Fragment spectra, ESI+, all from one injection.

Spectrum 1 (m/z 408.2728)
81.070 17 C6H9+
109.101 17 C8H13+
119.085 16 C9H11+
123.044 43 C7H7O2+
223.168 25 C14H23O2+
327.194 24 C21H27O3+ (loss of C2H11NO2)
335.195 20
345.205 45 C21H29O4+ (loss of C2H9NO)
363.215 100 C21H31O5+ (loss of C2H7N)
371.220 17
ID: Likely formula C23H34O5 ([M+NH4]+, ion C23H38NO5+). Eluted at 5.4 min.

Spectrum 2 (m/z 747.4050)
163.036 7 C7H8NaO3+
245.151 23 C14H22NaO2+
385.197 100 C21H30NaO5+
386.201 13
ID: Ion formula C42H60NaO10+; adduct and structure open. Class: Naphthopyrans. Eluted at 5.4 min.

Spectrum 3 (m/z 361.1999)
95.049 22 C6H7O+
123.044 87 C7H7O2+
141.054 18 C7H9O3+
145.101 19 C11H13+
147.116 17 C11H15+
203.143 30 C14H19O+
297.184 30 C20H25O2+ (loss of CH2O2 + H2O)
325.179 40 C21H25O3+ (loss of 2 H2O)
343.189 100 C21H27O4+ (loss of H2O)
361.200 25 C21H29O5+ (precursor)
ID: Ion formula C21H29O5+; adduct and structure open. Eluted at 5.4 min.

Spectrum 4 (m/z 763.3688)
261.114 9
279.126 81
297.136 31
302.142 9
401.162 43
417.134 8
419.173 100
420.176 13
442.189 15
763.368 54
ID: No annotation. Eluted at 5.4 min.

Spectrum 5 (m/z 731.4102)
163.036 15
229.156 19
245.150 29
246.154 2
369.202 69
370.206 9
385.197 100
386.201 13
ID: Unassigned. Eluted at 5.4 min.

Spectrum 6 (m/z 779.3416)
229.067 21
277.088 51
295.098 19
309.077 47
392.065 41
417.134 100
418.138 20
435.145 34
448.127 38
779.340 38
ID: No annotation. Eluted at 5.4 min.

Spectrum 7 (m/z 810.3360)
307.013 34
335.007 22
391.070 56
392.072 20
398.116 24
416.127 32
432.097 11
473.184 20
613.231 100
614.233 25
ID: Not annotated. Eluted at 5.4 min.

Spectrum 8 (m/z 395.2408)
81.070 21 C6H9+
93.070 16 C7H9+
95.085 28 C7H11+
109.101 20 C8H13+
123.044 18 C7H7O2+
139.039 44 C7H7O3+
153.054 100 C8H9O3+
352.189 27
377.232 20 C22H33O5+ (loss of H2O)
395.243 19 C22H35O6+ (precursor)
ID: Likely formula C22H34O6 ([M+H]+, ion C22H35O6+). Eluted at 5.5 min.

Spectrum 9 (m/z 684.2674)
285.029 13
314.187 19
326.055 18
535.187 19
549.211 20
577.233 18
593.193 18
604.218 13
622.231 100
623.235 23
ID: Unknown. Eluted at 5.5 min.

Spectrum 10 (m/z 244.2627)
57.070 10 C4H9+
62.060 21 C2H8NO+
71.085 9 C5H11+
85.101 5 C6H13+
226.252 1
244.263 100 C15H34NO+ (precursor)
ID: Likely formula C15H33NO ([M+H]+, ion C15H34NO+). Eluted at 5.5 min.
Candidates for C15H33NO [M+H]+, with the chance of each: 2-(tridecan-2-ylamino)ethanol, CCCCCCCCCCCC(C)NCCO (0.16); not listed (0.84)

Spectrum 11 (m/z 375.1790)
123.044 5 C7H7O2+
149.132 6 C11H17+
189.054 5 C11H9O3+
217.049 9 C12H9O4+
235.060 11 C12H11O5+
302.114 7
311.164 8 C20H23O3+ (loss of CH2O2 + H2O)
339.158 28 C21H23O4+ (loss of 2 H2O)
357.168 100 C21H25O5+ (loss of H2O)
358.172 13
ID: Likely formula C21H26O6 ([M+H]+, ion C21H27O6+). Eluted at 5.5 min.

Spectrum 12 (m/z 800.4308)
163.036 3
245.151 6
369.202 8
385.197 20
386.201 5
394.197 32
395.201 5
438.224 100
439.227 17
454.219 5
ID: No annotation. Eluted at 5.5 min.

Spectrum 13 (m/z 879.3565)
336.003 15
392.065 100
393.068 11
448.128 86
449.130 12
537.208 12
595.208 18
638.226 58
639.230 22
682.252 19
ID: Unassigned. Eluted at 5.5 min.

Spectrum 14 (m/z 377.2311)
81.070 60 C6H9+
95.085 60 C7H11+
107.085 72 C8H11+
109.101 57 C8H13+
123.044 82 C7H7O2+
149.132 59 C11H17+
237.184 53 C15H25O2+
358.171 49
359.221 56 C22H31O4+ (loss of H2O)
377.232 100 C22H33O5+ (precursor)
ID: Ion formula C22H33O5+; adduct and structure open. Eluted at 5.5 min.

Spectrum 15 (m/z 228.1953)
67.054 36 C5H7+
69.070 22 C5H9+
81.070 41 C6H9+
83.085 45 C6H11+
95.085 100 C7H11+
97.101 32 C7H13+
109.101 82 C8H13+
133.101 21 C10H13+ (loss of C3H13NO2)
175.148 66 C13H19+ (loss of 2 H2O + NH3)
193.158 34 C13H21O+ (loss of H2O + NH3)
ID: Ion formula C13H26NO2+; adduct and structure open. Class: Fatty Acyls. Eluted at 5.5 min.

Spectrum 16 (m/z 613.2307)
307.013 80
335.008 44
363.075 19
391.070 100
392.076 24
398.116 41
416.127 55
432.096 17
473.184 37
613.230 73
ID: Unknown. Eluted at 5.5 min.

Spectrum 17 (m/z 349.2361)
81.070 49 C6H9+
95.085 33 C7H11+
109.101 36 C8H13+
123.044 43 C7H7O2+
141.054 32 C7H9O3+
209.189 29 C14H25O+
221.116 48 C13H17O3+
313.215 33 C21H29O2+ (loss of 2 H2O)
331.226 38 C21H31O3+ (loss of H2O)
349.236 100 C21H33O4+ (precursor)
ID: Ion formula C21H33O4+; adduct and structure open. Class: Prenol lipids. Eluted at 5.5 min.

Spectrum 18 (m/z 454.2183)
124.037 2
142.047 67 C4H9NNaO3+
143.051 2
309.182 10 C19H26NaO2+
335.161 3 C20H24NaO3+
353.171 5 C20H26NaO4+
392.218 10 C23H31NNaO3+ (loss of CH2O3)
393.221 2
436.207 4 C24H31NNaO5+ (loss of H2O)
454.219 100 C24H33NNaO6+ (precursor)
ID: Likely formula C24H33NO6 ([M+Na]+, ion C24H33NNaO6+). Eluted at 5.5 min.

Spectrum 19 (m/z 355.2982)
81.070 28 C6H9+
95.085 33 C7H11+
107.085 16 C8H11+
109.101 26 C8H13+
121.101 18
135.116 17 C10H15+
137.096 19 C9H13O+
297.257 16 C22H33+ (loss of C3H6O)
337.289 17 C25H37+ (loss of H2O)
355.298 100 C25H39O+ (precursor)
ID: Ion formula C25H39O+; adduct and structure open. Eluted at 5.5 min.

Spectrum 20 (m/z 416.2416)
74.060 38 C3H8NO+
102.055 41 C4H8NO2+
120.065 84 C4H10NO3+
135.044 50 C8H7O2+
148.075 47 C9H10NO+
213.163 35 C16H21+
251.179 35 C19H23+
271.205 100 C19H27O+
398.231 31 C24H32NO4+ (loss of H2O)
416.242 32 C24H34NO5+ (precursor)
ID: Ion formula C24H34NO5+; adduct and structure open. Eluted at 5.6 min.

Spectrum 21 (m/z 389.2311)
109.101 100 C8H13+
119.085 15 C9H11+
123.044 15 C7H7O2+
141.054 16 C7H9O3+
145.101 17 C11H13+
147.116 23 C11H15+
189.163 18 C14H21+
247.132 15 C15H19O3+
311.199 22 C21H27O2+ (loss of C2H6O3)
329.210 59 C21H29O3+ (loss of C2H4O2)
ID: Ion formula C23H33O5+; adduct and structure open. Eluted at 5.6 min.

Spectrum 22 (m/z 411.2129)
81.070 2 C6H9+
83.010 6 C2H4NaO2+
105.070 7 C8H9+
147.116 7 C11H15+
163.036 12 C7H8NaO3+
271.166 35 C16H24NaO2+
272.169 4
351.192 12 C21H28NaO3+ (loss of C2H4O2)
371.218 3
411.213 100 C23H32NaO5+ (precursor)
ID: Likely formula C23H32O5 ([M+Na]+, ion C23H32NaO5+). Eluted at 5.6 min.

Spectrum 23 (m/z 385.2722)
81.070 90 C6H9+
93.070 61 C7H9+
95.085 91 C7H11+
107.085 100 C8H11+
109.101 60 C8H13+
119.085 47 C9H11+
121.101 66
135.116 54 C10H15+
149.132 49 C11H17+
385.272 60 C25H37O3+ (precursor)
ID: Ion formula C25H37O3+; adduct and structure open. Eluted at 5.6 min.

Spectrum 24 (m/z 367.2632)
81.071 6
95.087 8
107.087 7
109.102 6
119.087 6
121.102 7
133.101 5 C10H13+
159.116 6 C12H15+
349.252 18 C25H33O+ (loss of H2O)
367.262 100 C25H35O2+ (precursor)
ID: Ion formula C25H35O2+; adduct and structure open. Eluted at 5.6 min.

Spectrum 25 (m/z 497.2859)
109.101 1 C8H13+
168.102 2
221.078 2 C10H14NaO4+
329.211 2 C21H29O3+
371.218 19 C21H32NaO4+
372.222 3
456.235 4
465.260 7 C27H38NaO5+ (loss of CH4O)
479.275 2 C28H40NaO5+ (loss of H2O)
497.286 100 C28H42NaO6+ (precursor)
ID: Likely formula C28H42O6 ([M+Na]+, ion C28H42NaO6+). Eluted at 5.6 min.

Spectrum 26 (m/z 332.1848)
81.070 22 C6H9+
123.044 14 C7H7O2+
125.059 100 C7H9O2+
161.132 17 C12H17+
163.148 38 C12H19+
188.055 27
301.085 27
304.190 20 C18H26NO3+ (loss of CO)
315.195 31
332.185 82 C19H26NO4+ (precursor)
ID: Ion formula C19H26NO4+; adduct and structure open. Eluted at 5.6 min.

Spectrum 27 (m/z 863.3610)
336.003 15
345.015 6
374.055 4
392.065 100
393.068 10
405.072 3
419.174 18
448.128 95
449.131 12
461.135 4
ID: Not annotated. Eluted at 5.6 min.

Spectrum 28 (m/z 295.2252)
67.054 58 C5H7+
71.085 52 C5H11+
81.070 70 C6H9+
93.070 48 C7H9+
95.085 56 C7H11+
99.080 50 C6H11O+
107.085 40 C8H11+
109.101 45 C8H13+
151.111 44 C10H15O+
277.216 100 C18H29O2+ (loss of H2O)
ID: Ion formula C18H31O3+; adduct and structure open. Eluted at 5.6 min.

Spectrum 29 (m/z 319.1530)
79.054 2 C6H7+
153.018 2 C7H5O4+
179.033 12 C9H7O4+
197.044 9 C9H9O5+
245.080 4 C14H13O4+ (loss of C4H10O)
246.088 16 C14H14O4+•
257.153 10 C17H21O2+ (loss of CH2O3)
301.142 36 C18H21O4+ (loss of H2O)
302.146 5
319.153 100 C18H23O5+ (precursor)
ID: Ion formula C18H23O5+; adduct and structure open. Possibly formed in the source. Eluted at 5.7 min.

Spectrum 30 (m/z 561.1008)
245.044 18 C13H9O5+
273.039 26 C14H9O6+
285.038 15 C15H9O6+
481.091 38 C28H17O8+ (loss of CH4O4)
497.085 55 C28H17O9+ (loss of CH2O2 + H2O)
499.101 25 C28H19O9+ (loss of CH2O3)
515.096 15 C28H19O10+ (loss of CH2O2)
525.080 24 C29H17O10+ (loss of 2 H2O)
543.091 62 C29H19O11+ (loss of H2O)
561.101 100 C29H21O12+ (precursor)
ID: Likely formula C29H20O12 ([M+H]+, ion C29H21O12+). Eluted at 5.7 min.
Candidates for C29H20O12 [M+H]+, with the chance of each: Alternarlactone B, COc1cc(O)c2c(c1)C1=CC(=O)C3(O)Oc4c(O)cc5oc(=O)c6c(O)cc(OC)cc6c5c4C3C1(C)OC2=O (0.13); Verrulactone E, COc1cc(O)c2c(c1)C1=CC(=O)C3(O)c4c(OC)cc(O)c5c(=O)oc6cc(O)c(O)c(c6c45)C3C1(C)OC2=O (0.10); not listed (0.77)

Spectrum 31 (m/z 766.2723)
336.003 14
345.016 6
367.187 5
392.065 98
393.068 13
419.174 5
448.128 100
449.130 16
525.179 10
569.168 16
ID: No confident match or formula. Eluted at 5.7 min.

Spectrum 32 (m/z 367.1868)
163.036 19 C7H8NaO3+
164.039 1
227.140 24 C14H20NaO+
228.144 2
268.166 1
349.251 1
367.187 100 C21H28NaO4+ (precursor)
ID: Likely formula C21H28O4 ([M+Na]+, ion C21H28NaO4+). Eluted at 5.7 min.
Candidates for C21H28O4 [M+Na]+, with the chance of each: CC1CC(=O)C2=C(O1)OC1(C)CCC3C(C)(C)C=CC(=O)C3(C)C1C2 (0.16); CC1CC2=C(CC3C(C)(CCC4C(C)(C)C=CC(=O)C43C)O2)C(=O)O1 (0.09); CC(C=O)=CCCC(C)C1=CCC2(C)OC3=C(CC12)C(=O)CCC3O (0.05); not listed (0.70)

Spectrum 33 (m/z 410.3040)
81.070 3 C6H9+
95.085 4 C7H11+
105.070 4 C8H9+
107.085 4 C8H11+
119.085 4 C9H11+
124.075 3 C7H10NO+
147.116 5 C11H15+
159.116 3 C12H15+
351.267 11 C25H35O+ (loss of C2H5NO)
410.304 100 C27H40NO2+ (precursor)
ID: Ion formula C27H40NO2+; adduct and structure open. Eluted at 5.7 min.

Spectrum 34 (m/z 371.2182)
84.044 6
105.070 9 C8H9+
135.044 7 C8H7O2+
161.132 9 C12H17+
163.036 42 C7H8NaO3+
166.086 9
210.112 29
227.179 7 C17H23+
231.171 25 C14H24NaO+
371.217 100 C21H32NaO4+ (precursor)
ID: Likely formula C21H32O4 ([M+Na]+, ion C21H32NaO4+). Eluted at 5.7 min.

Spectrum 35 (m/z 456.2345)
81.070 4 C6H9+
95.085 4 C7H11+
107.085 4 C8H11+
142.047 13 C4H9NNaO3+
243.137 7 C16H19O2+
311.197 8 C19H28NaO2+
313.215 3 C21H29O2+
337.176 4 C20H26NaO3+
438.223 14 C24H33NNaO5+ (loss of H2O)
456.234 100 C24H35NNaO6+ (precursor)
ID: Likely formula C24H35NO6 ([M+Na]+, ion C24H35NNaO6+). Eluted at 5.7 min.

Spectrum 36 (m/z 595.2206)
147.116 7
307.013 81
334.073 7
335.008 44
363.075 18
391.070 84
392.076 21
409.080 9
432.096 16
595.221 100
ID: No confident match or formula. Eluted at 5.7 min.

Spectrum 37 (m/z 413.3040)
85.065 48 C5H9O+
113.059 31 C6H9O2+
159.116 14 C12H15+
253.194 100 C19H25+
254.198 14
269.189 14 C19H25O+
271.205 71 C19H27O+
295.168 16
395.293 19 C27H39O2+ (loss of H2O)
413.304 58 C27H41O3+ (precursor)
ID: Ion formula C27H41O3+; adduct and structure open. Eluted at 5.7 min.

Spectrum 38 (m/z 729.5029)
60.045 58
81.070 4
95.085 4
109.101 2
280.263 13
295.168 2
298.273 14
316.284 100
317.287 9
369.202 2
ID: Not annotated. Eluted at 5.7 min.

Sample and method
Sample origin: Alternaria
Instrument: Q Exactive
Study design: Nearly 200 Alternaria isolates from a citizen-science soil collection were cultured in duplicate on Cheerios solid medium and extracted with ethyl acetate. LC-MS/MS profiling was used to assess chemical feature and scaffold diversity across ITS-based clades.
Time: 3 weeks
Extract: ethyl acetate
Material: fungal culture extract
Method: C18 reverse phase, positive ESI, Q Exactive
Title: Chemical and Genetic Fungal Diversity
Accession: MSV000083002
